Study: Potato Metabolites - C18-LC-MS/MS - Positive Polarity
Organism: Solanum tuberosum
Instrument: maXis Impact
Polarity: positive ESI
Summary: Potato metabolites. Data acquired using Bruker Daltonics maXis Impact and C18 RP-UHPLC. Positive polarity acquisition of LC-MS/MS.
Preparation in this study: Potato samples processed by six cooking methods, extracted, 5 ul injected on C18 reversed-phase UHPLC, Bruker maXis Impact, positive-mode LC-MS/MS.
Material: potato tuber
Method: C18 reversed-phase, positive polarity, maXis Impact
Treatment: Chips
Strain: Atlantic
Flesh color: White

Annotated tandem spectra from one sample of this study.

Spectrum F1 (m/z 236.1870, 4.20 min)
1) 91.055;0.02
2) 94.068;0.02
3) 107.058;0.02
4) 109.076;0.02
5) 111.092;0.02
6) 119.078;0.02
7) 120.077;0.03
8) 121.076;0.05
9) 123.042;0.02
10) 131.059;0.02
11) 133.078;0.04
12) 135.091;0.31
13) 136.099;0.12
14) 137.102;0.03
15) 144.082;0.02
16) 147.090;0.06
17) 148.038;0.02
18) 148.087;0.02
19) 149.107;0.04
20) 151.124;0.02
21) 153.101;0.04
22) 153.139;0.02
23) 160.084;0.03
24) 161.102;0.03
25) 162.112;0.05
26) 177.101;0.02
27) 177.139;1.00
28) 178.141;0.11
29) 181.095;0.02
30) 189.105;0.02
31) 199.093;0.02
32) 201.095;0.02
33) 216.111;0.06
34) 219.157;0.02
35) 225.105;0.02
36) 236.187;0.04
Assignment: Likely formula C12H21N5 ([M+H]+, ion C12H22N5+).
Annotated peaks: 236.187 precursor; 177.139 C11H17N2+; 136.099 C8H12N2+•; 135.091 C8H11N2+; 121.076 C7H9N2+

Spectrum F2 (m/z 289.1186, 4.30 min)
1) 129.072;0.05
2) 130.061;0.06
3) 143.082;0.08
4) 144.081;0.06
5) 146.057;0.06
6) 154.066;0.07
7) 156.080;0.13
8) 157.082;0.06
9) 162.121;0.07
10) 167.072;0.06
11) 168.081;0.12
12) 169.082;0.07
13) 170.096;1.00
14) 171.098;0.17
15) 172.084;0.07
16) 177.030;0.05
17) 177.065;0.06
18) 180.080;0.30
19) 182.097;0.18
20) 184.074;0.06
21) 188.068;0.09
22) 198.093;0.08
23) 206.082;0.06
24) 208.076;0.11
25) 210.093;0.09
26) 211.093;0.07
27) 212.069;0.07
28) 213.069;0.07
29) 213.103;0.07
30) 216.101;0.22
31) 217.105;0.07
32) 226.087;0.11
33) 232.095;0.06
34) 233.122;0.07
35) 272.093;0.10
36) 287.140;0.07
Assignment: Ion formula C15H17N2O4+; adduct and structure open.
Annotated peaks: 272.093 C15H14NO4+; 232.095 C13H14NO3+; 226.087 C14H12NO2+; 216.101 C13H14NO2+; 213.103 C13H13N2O+; 208.076 C14H10NO+; 206.082 C11H12NO3+; 198.093 C13H12NO+; 184.074 C12H10NO+; 182.097 C13H12N+; 180.080 C13H10N+; 177.065 C9H9N2O2+; 177.030 C8H5N2O3+; 170.096 C12H12N+; 168.081 C12H10N+; 156.080 C11H10N+; 154.066 C11H8N+; 144.081 C10H10N+; 143.082 C6H11N2O2+

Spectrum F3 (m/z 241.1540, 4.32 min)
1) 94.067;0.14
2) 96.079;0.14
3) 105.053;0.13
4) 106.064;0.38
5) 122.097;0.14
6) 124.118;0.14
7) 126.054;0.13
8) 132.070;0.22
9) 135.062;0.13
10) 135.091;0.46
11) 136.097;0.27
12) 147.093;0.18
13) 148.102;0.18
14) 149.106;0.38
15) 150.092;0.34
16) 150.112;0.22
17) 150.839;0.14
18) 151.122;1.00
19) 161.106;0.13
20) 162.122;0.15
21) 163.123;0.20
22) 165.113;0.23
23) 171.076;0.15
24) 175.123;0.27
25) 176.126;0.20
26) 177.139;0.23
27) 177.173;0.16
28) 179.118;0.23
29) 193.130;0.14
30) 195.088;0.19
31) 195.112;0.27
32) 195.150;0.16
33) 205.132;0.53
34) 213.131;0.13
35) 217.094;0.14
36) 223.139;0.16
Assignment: Likely formula C12H20N2O3 ([M+H]+, ion C12H21N2O3+).
Annotated peaks: 205.132 C12H17N2O+; 195.150 C11H19N2O+; 195.112 C10H15N2O2+; 195.088 C10H13NO3+•; 179.118 C10H15N2O+; 177.139 C11H17N2+; 175.123 C11H15N2+; 171.076 C7H11N2O3+; 163.123 C10H15N2+; 151.122 C9H15N2+; 150.112 C6H16NO3+; 150.092 C9H12NO+; 136.097 C5H14NO3+; 135.091 C8H11N2+; 126.054 C6H8NO2+; 122.097 C8H12N+; 106.064 C7H8N+
